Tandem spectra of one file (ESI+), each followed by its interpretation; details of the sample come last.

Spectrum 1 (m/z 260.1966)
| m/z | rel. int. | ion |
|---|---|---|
| 56.050 | 25 | C3H6N+ |
| 70.065 | 7 | C4H8N+ |
| 72.081 | 9 | C4H10N+ |
| 74.060 | 39 | C3H8NO+ |
| 84.044 | 5 | C4H6NO+ |
| 84.081 | 28 | C5H10N+ |
| 85.028 | 7 | C4H5O2+ |
| 86.096 | 34 | C5H12N+ |
| 102.055 | 100 | C4H8NO2+ |
| 103.058 | 4 |  |
| 129.102 | 8 | C6H13N2O+ |
| 130.050 | 3 |  |
| 136.076 | 13 | C8H10NO+ |
| 141.055 | 14 | C7H9O3+ |
| 143.118 | 9 | C7H15N2O+ |
| 147.113 | 6 | C6H15N2O2+ |
| 148.004 | 17 |  |
| 148.061 | 6 |  |
| 171.113 | 3 |  |
| 216.033 | 9 |  |
| 260.197 | 11 | C12H26N3O3+ precursor |
Result: C12H26N3O3+; most likely C12H25N3O3 as [M+H]+. No structure assigned. Likely class: Carboxylic acids and derivatives. Elutes at 0.4 min.

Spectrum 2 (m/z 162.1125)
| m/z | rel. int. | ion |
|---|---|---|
| 60.081 | 23 | C3H10N+ |
| 61.085 | 1 |  |
| 85.028 | 5 | C4H5O2+ loss of C3H11NO |
| 98.060 | 1 |  |
| 102.091 | 7 | C5H12NO+ loss of C2H4O2 |
| 103.039 | 27 | C4H7O3+ loss of C3H9N |
| 104.042 | 1 |  |
| 162.112 | 100 | C7H16NO3+ precursor |
Result: Composition C7H16NO3+; not identified further. Elutes at 0.3 min.

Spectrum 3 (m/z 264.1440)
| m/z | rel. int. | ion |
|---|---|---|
| 70.065 | 4 | C4H8N+ |
| 72.081 | 3 |  |
| 84.081 | 3 |  |
| 85.028 | 7 | C4H5O2+ |
| 86.032 | 5 |  |
| 86.096 | 26 | C5H12N+ |
| 87.032 | 5 |  |
| 88.039 | 7 | C3H6NO2+ |
| 98.096 | 4 | C6H12N+ |
| 108.044 | 4 |  |
| 115.039 | 4 |  |
| 122.071 | 11 |  |
| 131.058 | 17 |  |
| 132.102 | 6 | C6H14NO2+ |
| 136.040 | 3 |  |
| 144.048 | 3 |  |
| 150.059 | 4 |  |
| 154.050 | 6 |  |
| 164.107 | 8 | C10H14NO+ |
| 171.076 | 4 |  |
| 172.061 | 3 |  |
| 182.118 | 23 | C10H16NO2+ loss of CH6O4 |
| 190.071 | 5 | C7H12NO5+ loss of C4H10O |
| 192.069 | 3 |  |
| 200.128 | 100 | C10H18NO3+ loss of CH2O2 + H2O |
| 201.132 | 13 |  |
| 210.113 | 5 | C11H16NO3+ loss of 3 H2O |
| 218.139 | 27 | C10H20NO4+ loss of CH2O2 |
| 220.064 | 25 |  |
| 228.123 | 80 | C11H18NO4+ loss of 2 H2O |
| 229.126 | 14 |  |
| 238.038 | 4 |  |
| 246.134 | 94 | C11H20NO5+ loss of H2O |
| 247.137 | 11 |  |
| 264.144 | 6 | C11H22NO6+ precursor |
Result: C11H22NO6+; most likely C11H21NO6 as [M+H]+. No structure assigned. Likely class: Carboxylic acids and derivatives. Elutes at 0.4 min.
Chance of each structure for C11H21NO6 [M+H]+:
CC(C)CC(NCC(=O)C(O)C(O)CO)C(=O)O 19%
CC(C)CC(NCC1(O)OCC(O)C1O)C(=O)O (in silico) 6%
not listed 75%

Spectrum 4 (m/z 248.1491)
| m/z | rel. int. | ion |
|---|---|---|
| 60.081 | 16 | C3H10N+ |
| 85.028 | 100 | C4H5O2+ |
| 86.032 | 5 |  |
| 86.097 | 19 | C5H12N+ |
| 87.044 | 4 | C4H7O2+ |
| 100.022 | 5 |  |
| 103.039 | 19 | C4H7O3+ |
| 118.086 | 6 | C5H12NO2+ |
| 144.102 | 4 |  |
| 145.050 | 3 |  |
| 146.027 | 4 |  |
| 162.022 | 3 |  |
| 189.076 | 16 | C8H13O5+ loss of C3H9N |
| 203.049 | 18 |  |
| 248.149 | 85 | C11H22NO5+ precursor |
Result: CAR 4:0;O, C11H21NO5, [M+H]+; acylcarnitine by its class-specific fragments. Elutes at 0.3 min.

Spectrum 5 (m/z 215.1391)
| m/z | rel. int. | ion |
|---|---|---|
| 55.055 | 5 | C4H7+ |
| 56.927 | 3 |  |
| 70.065 | 70 | C4H8N+ |
| 71.069 | 7 |  |
| 72.081 | 64 | C4H10N+ |
| 80.948 | 20 |  |
| 84.081 | 22 | C5H10N+ |
| 84.960 | 13 |  |
| 99.125 | 5 |  |
| 100.112 | 7 |  |
| 116.071 | 100 | C5H10NO2+ loss of C5H9NO |
| 117.074 | 7 |  |
| 158.081 | 10 |  |
| 169.133 | 5 |  |
| 171.081 | 5 |  |
| 215.139 | 29 | C10H19N2O3+ precursor |
Result: C10H18N2O3, [M+H]+: Valylproline or an isomer (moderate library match). C(C)(C)C(N)C(=O)N1CCCC1C(=O)O. (Carboxylic acids and derivatives). Elutes at 0.4 min.

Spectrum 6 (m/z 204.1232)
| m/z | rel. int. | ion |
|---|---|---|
| 60.081 | 23 | C3H10N+ protonated trimethylamine |
| 85.028 | 100 | C4H5O2+ acylcarnitine marker |
| 86.032 | 4 |  |
| 144.102 | 3 | C7H14NO2+ loss of C2H4O2 |
| 145.050 | 14 | C6H9O4+ from *CC(CC(=O)O)OC(C)=O |
| 204.123 | 39 | C9H18NO4+ precursor |
Result: Acetylcarnitine, C9H18NO4, [M]+, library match (level 2). SMILES CC(=O)OC(CC(=O)O)C[N+](C)(C)C Lipid shorthand: CAR 2:0. Belongs to Lipids and lipid-like molecules / Fatty Acyls. Elutes at 0.3 min.

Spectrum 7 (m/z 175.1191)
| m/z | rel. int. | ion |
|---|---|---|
| 60.056 | 75 |  |
| 60.081 | 4 |  |
| 70.065 | 100 | C4H8N+ |
| 71.069 | 4 |  |
| 72.081 | 6 | C4H10N+ |
| 85.040 | 22 |  |
| 112.087 | 8 | C5H10N3+ loss of CH5NO2 |
| 113.071 | 7 | C5H9N2O+ loss of CH6N2O |
| 115.087 | 4 | C5H11N2O+ loss of CH4N2O |
| 116.071 | 69 | C5H10NO2+ from *CCCC(N)C(=O)O |
| 117.066 | 51 |  |
| 130.098 | 26 | C5H12N3O+ loss of CH3NO |
| 134.019 | 4 |  |
| 157.108 | 6 | C6H13N4O+ loss of H2O |
| 158.092 | 25 | C6H12N3O2+ loss of NH3 |
| 159.076 | 10 |  |
| 175.119 | 98 | C6H15N4O2+ precursor |
Result: [M+H]+ of Arginine (C6H14N4O2); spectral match. C(CCC(N)C(=O)O)NC(=N)N. Compound class: Organic acids and derivatives / Carboxylic acids and derivatives. Elutes at 0.2 min.

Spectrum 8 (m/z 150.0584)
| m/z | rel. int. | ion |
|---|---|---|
| 56.050 | 94 | C3H6N+ loss of C2H6O2S |
| 57.053 | 4 |  |
| 61.011 | 30 | C2H5S+ loss of C3H7NO2 |
| 62.982 | 3 |  |
| 68.982 | 4 |  |
| 74.024 | 5 | C2H4NO2+ loss of C3H8S |
| 74.060 | 8 | C3H8NO+ loss of C2H4OS |
| 82.014 | 7 |  |
| 82.945 | 4 |  |
| 84.044 | 4 | C4H6NO+ loss of CH6OS |
| 86.993 | 4 |  |
| 87.026 | 8 | C4H7S+ loss of CH5NO2 |
| 90.903 | 3 |  |
| 100.024 | 10 |  |
| 102.055 | 28 | C4H8NO2+ loss of CH4S |
| 104.053 | 100 | C4H10NS+ loss of CH2O2 |
| 105.056 | 6 |  |
| 110.009 | 11 |  |
| 128.019 | 27 |  |
| 133.032 | 78 | C5H9O2S+ loss of NH3 |
| 134.035 | 4 |  |
| 150.059 | 13 | C5H12NO2S+ precursor |
Result: Level 2: Methionine | C5H11NO2S | [M+H]+ | CSCCC(N)C(=O)O. Belongs to Organic acids and derivatives > Carboxylic acids and derivatives. Elutes at 0.3 min.

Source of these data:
Source: Mus sp.
MS platform: Q Exactive
Title: Mice GI lumen contents
